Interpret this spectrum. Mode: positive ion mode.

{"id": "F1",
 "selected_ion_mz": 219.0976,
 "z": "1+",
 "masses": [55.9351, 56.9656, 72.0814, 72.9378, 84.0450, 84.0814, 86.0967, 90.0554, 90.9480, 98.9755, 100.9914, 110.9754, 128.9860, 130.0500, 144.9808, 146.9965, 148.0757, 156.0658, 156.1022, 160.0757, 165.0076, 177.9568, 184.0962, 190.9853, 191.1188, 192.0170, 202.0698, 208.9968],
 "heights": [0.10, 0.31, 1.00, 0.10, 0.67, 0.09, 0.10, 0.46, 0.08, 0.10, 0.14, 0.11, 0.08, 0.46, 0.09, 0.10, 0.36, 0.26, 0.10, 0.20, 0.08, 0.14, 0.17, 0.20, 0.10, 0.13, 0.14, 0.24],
 "label": ["", "", "C4H10N+", "", "C4H6NO+", "C5H10N+", "C5H12N+", "C3H8NO2+", "", "", "", "", "", "C5H8NO3+", "", "", "", "C7H10NO3+", "", "", "", "", "", "", "", "", "", ""]}
ID: Composition C8H15N2O5+; not identified further. Estimated probability 0.91. RT = 112 s Collision energy 40.
Candidates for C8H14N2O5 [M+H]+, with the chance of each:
  31% gamma-glutamyl-beta-alanine, NC(CCC(=O)NCCC(=O)O)C(=O)O
  20% CC(NC(=O)CCC(N)C(=O)O)C(=O)O
  6% Alanine glutamate, CC(N)C(=O)NC(CCC(=O)O)C(=O)O
  43% something else

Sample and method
Source: Triticum aestivum
Acquired on: Thermo Q Exactive HF-X Orbitrap
Method: positive polarity, C18
Extract: 80% methanol
Material: grain
Strain: Zhoumai 22
Sample: cultivar: ZM22; sample source: wheat grains
Title: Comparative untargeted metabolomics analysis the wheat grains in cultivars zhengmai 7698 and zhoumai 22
